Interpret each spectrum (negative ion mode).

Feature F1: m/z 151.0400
65.039:5.8 [C5H5- (C3H2O3 lost)],
108.857:5.7,
109.030:9.8 [C6H5O2- (C2H2O lost)],
115.967:7.3,
122.036:6.0 [C7H6O2-•],
129.134:7.1,
135.009:8.5,
136.017:17.2 [C7H4O3-•],
151.040:100.0 [C8H7O3- precursor]
Annotation?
C8H7O3-; most likely C8H8O3 as [M-H]-. No structure assigned.
Chance of each structure for C8H8O3 [M-H]-: 2-acetyl-3-hydroxy-4-methylcyclopenta-2,4-dien-1-one, CC(=O)C1=C(O)C(C)=CC1=O (0.20) | 2,6-dihydroxyacetophenone, CC(=O)c1c(O)cccc1O (0.11) | 2',4'-dihydroxyacetophenone, CC(=O)c1ccc(O)cc1O (0.06) | other (0.63)

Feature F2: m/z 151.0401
107.050:100.0 [C7H7O- (CO2 lost)],
136.016:8.5,
151.040:11.9 [C8H7O3- precursor]
Identity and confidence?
C8H7O3-; most likely C8H8O3 as [M-H]-. No structure assigned.
Chance of each structure for C8H8O3 [M-H]-: Mandelic acid, O=C(O)C(O)c1ccccc1 (0.20) | other (0.80)

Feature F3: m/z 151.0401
107.050:100.0 [C7H7O- (CO2 lost)],
136.017:5.4,
151.040:33.5 [C8H7O3- precursor]
Annotation?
C8H7O3-; most likely C8H8O3 as [M-H]-. No structure assigned.
Chance of each structure for C8H8O3 [M-H]-: P-Anisic acid, COc1ccc(C(=O)O)cc1 (0.07) | Mandelic acid, O=C(O)C(O)c1ccccc1 (0.06) | Tetrahydrophthalic anhydride, O=C1OC(=O)C2CC=CCC12 (0.05) | 3-Methylsalicylic acid, Cc1cccc(C(=O)O)c1O (0.05) | other (0.77)

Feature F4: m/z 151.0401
69.984:4.5,
107.050:100.0 [C7H7O- (CO2 lost)],
136.016:5.1,
151.040:33.6 [C8H7O3- precursor]
What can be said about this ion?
C8H7O3-; most likely C8H8O3 as [M-H]-. No structure assigned.
Chance of each structure for C8H8O3 [M-H]-: P-Anisic acid, COc1ccc(C(=O)O)cc1 (0.07) | Mandelic acid, O=C(O)C(O)c1ccccc1 (0.06) | Tetrahydrophthalic anhydride, O=C1OC(=O)C2CC=CCC12 (0.05) | 3-Methylsalicylic acid, Cc1cccc(C(=O)O)c1O (0.05) | other (0.77)

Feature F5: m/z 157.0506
59.013:7.6 [C2H3O2- (C5H6O2 lost)],
89.024:8.4 [C3H5O3- (C4H4O lost)],
99.937:9.9,
100.942:6.0,
103.993:5.8,
113.061:100.0 [C6H9O2- (CO2 lost)],
116.948:12.8,
157.051:7.4 [C7H9O4- precursor]
Best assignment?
C7H9O4-; most likely C7H10O4 as [M-H]-. No structure assigned.

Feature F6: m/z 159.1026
59.013:100.0 [C2H3O2- (C6H12O lost)],
102.989:5.8,
115.076:58.5 [C6H11O2- (C2H4O lost)],
130.983:12.8
What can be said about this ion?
Composition C8H15O3-; not identified further.

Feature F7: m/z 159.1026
113.097:100.0 [C7H13O- (CH2O2 lost)],
115.076:17.3 [C6H11O2- (C2H4O lost)],
130.984:5.0,
159.103:45.5 [C8H15O3- precursor]
Best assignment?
Composition C8H15O3-; not identified further.

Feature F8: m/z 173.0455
83.050:10.1 [C5H7O- (C2H2O4 lost)],
85.066:89.6 [C5H9O- (C2O4 lost)],
111.045:100.0 [C6H7O2- (CH2O3 lost)],
112.049:5.3,
129.056:57.2 [C6H9O3- (CO2 lost)],
137.024:30.8 [C7H5O3- (2 H2O lost)],
146.961:8.7,
154.947:4.6,
155.035:25.9 [C7H7O4- (H2O lost)],
173.045:29.3 [C7H9O5- precursor]
Which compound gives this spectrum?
C7H9O5-; most likely C7H10O5 as [M-H]-. No structure assigned.
Chance of each structure for C7H10O5 [M-H]-: 4-oxoheptanedioic acid, O=C(O)CCC(=O)CCC(=O)O (0.34) | 2-Oxoheptanedioic acid, O=C(O)CCCCC(=O)C(=O)O (0.09) | O=CC(CCC(=O)O)CC(=O)O (in silico) (0.07) | 2-(3-oxopropyl)butanedioic acid, O=CCCC(CC(=O)O)C(=O)O (0.03) | other (0.47)

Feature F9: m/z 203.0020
59.013:7.3 [C2H3O2- (C5H4O3S lost)],
79.957:15.0,
123.045:100.0 [C7H7O2- (SO3 lost)],
203.002:10.7 [C7H7O5S- precursor]
What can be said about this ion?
C7H7O5S-; most likely C7H8O5S as [M-H]-. No structure assigned.

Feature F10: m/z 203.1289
59.013:41.2 [C2H3O2- (C8H16O2 lost)],
69.886:5.5,
79.957:16.3,
123.045:100.0 [C7H7O2- (C3H12O2 lost)],
143.108:4.3 [C8H15O2- (C2H4O2 lost)],
192.929:8.2
What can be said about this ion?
Composition C10H19O4-; not identified further.

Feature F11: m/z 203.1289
72.993:25.8 [C2HO3- (C8H18O lost)],
75.008:85.6 [C2H3O3- (C8H16O lost)],
83.994:3.6,
123.877:32.9,
130.081:3.5,
152.831:3.6,
157.123:4.4 [C9H17O2- (CH2O2 lost)],
173.974:3.6,
174.918:19.5,
176.935:5.8,
192.929:39.9,
203.129:100.0 [C10H19O4- precursor]
What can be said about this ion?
Composition C10H19O4-; not identified further.

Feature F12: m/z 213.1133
59.013:17.6 [C2H3O2- (C9H14O2 lost)],
71.050:42.3 [C4H7O- (C7H10O3 lost)],
83.050:29.5 [C5H7O- (C6H10O3 lost)],
85.066:17.2 [C5H9O- (C6H8O3 lost)],
97.029:5.7 [C5H5O2- (C6H12O2 lost)],
104.139:4.1,
115.040:100.0 [C5H7O3- (C6H10O lost)],
123.081:4.4 [C8H11O- (C3H6O3 lost)],
125.873:10.1,
127.040:5.9 [C6H7O3- (C5H10O lost)],
151.113:10.3 [C10H15O- (CH2O3 lost)],
195.101:6.1,
213.113:7.3 [C11H17O4- precursor]
Best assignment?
C11H17O4-; most likely C11H18O4 as [M-H]-. No structure assigned.

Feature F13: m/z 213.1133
55.960:4.7,
62.013:4.6,
106.929:4.5,
123.878:6.8,
125.873:18.6,
133.066:15.7 [C9H9O- (C2H8O3 lost)],
144.064:5.6,
151.113:100.0 [C10H15O- (CH2O3 lost)],
159.074:5.2,
169.124:73.8 [C10H17O2- (CO2 lost)],
180.157:4.7,
195.103:42.1 [C11H15O3- (H2O lost)],
213.114:91.9 [C11H17O4- precursor]
Best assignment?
C11H17O4-; most likely C11H18O4 as [M-H]-. No structure assigned.

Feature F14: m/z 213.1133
123.877:8.1,
125.873:13.3,
133.066:8.4 [C9H9O- (C2H8O3 lost)],
151.113:100.0 [C10H15O- (CH2O3 lost)],
213.114:54.5 [C11H17O4- precursor]
Best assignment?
C11H17O4-; most likely C11H18O4 as [M-H]-. No structure assigned.

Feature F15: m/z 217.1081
59.013:28.8 [C2H3O2- (C8H14O3 lost)],
127.870:9.8,
155.108:32.2 [C9H15O2- (CH2O3 lost)],
157.087:100.0 [C8H13O3- (C2H4O2 lost)],
199.098:6.3 [C10H15O4- (H2O lost)],
217.108:22.7 [C10H17O5- precursor]
Identity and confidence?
Composition C10H17O5-; not identified further.

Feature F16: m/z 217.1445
61.988:5.0,
72.993:30.5 [C2HO3- (C9H20O lost)],
75.009:75.5 [C2H3O3- (C9H18O lost)],
127.869:7.5,
145.094:4.4,
152.912:5.4,
217.144:100.0 [C11H21O4- precursor]
Annotation?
C11H21O4-; most likely C11H22O4 as [M-H]-. No structure assigned.
Chance of each structure for C11H22O4 [M-H]-: 2,3-dihydroxyundecanoic acid, CCCCCCCCC(O)C(O)C(=O)O (0.28) | other (0.72)

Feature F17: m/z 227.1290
54.067:6.9,
71.050:41.2 [C4H7O- (C8H12O3 lost)],
72.948:7.7,
83.050:16.1 [C5H7O- (C7H12O3 lost)],
98.050:6.6,
99.081:14.0 [C6H11O- (C6H8O3 lost)],
115.040:100.0 [C5H7O3- (C7H12O lost)],
127.040:7.5 [C6H7O3- (C6H12O lost)],
147.082:8.6 [C10H11O- (C2H8O3 lost)],
165.128:9.9 [C11H17O- (CH2O3 lost)],
167.789:6.6,
227.127:7.3 [C12H19O4- precursor]
What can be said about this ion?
C12H19O4-; most likely C12H20O4 as [M-H]-. No structure assigned.
Chance of each structure for C12H20O4 [M-H]-: CCCCC(=O)CCCC(=O)CCC(=O)O (in silico) (0.12) | other (0.88)

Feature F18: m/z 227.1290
71.050:5.9 [C4H7O- (C8H12O3 lost)],
99.008:22.4 [C4H3O3- (C8H16O lost)],
115.040:9.7 [C5H7O3- (C7H12O lost)],
183.139:100.0 [C11H19O2- (CO2 lost)],
189.990:6.2,
197.095:5.5,
227.129:21.3 [C12H19O4- precursor]
Identity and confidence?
C12H19O4-; most likely C12H20O4 as [M-H]-. No structure assigned.

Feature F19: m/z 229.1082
59.013:27.7 [C2H3O2- (C9H14O3 lost)],
69.034:23.8 [C4H5O- (C7H12O4 lost)],
71.013:15.9 [C3H3O2- (C8H14O3 lost)],
97.066:17.0 [C6H9O- (C5H8O4 lost)],
111.045:5.1 [C6H7O2- (C5H10O3 lost)],
113.024:36.3 [C5H5O3- (C6H12O2 lost)],
139.076:11.4 [C8H11O2- (C3H6O3 lost)],
149.097:20.3 [C10H13O- (CH4O4 lost)],
157.087:26.0 [C8H13O3- (C3H4O2 lost)],
167.107:25.9 [C10H15O2- (CH2O3 lost)],
169.087:21.0 [C9H13O3- (C2H4O2 lost)],
181.898:4.9,
185.118:13.5 [C10H17O3- (CO2 lost)],
193.087:3.4 [C11H13O3- (2 H2O lost)],
211.098:71.5 [C11H15O4- (H2O lost)],
229.108:100.0 [C11H17O5- precursor]
Annotation?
Composition C11H17O5-; not identified further.

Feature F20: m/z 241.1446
57.034:6.3 [C3H5O- (C10H16O3 lost)],
58.055:4.6,
62.934:5.1,
71.050:18.6 [C4H7O- (C9H14O3 lost)],
98.956:4.5,
99.009:100.0 [C4H3O3- (C9H18O lost)],
103.920:29.2,
112.053:10.2,
113.936:5.4,
115.040:59.0 [C5H7O3- (C8H14O lost)],
141.128:25.3 [C9H17O- (C4H4O3 lost)],
179.144:99.4 [C12H19O- (CH2O3 lost)],
197.155:99.4 [C12H21O2- (CO2 lost)],
213.915:6.5,
223.135:8.9 [C13H19O3- (H2O lost)],
241.145:41.7 [C13H21O4- precursor]
Best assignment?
C13H21O4-; most likely C13H22O4 as [M-H]-. No structure assigned.
Chance of each structure for C13H22O4 [M-H]-: CCCCCCCC(=O)CC(=O)CCC(=O)O (in silico) (0.17) | other (0.83)
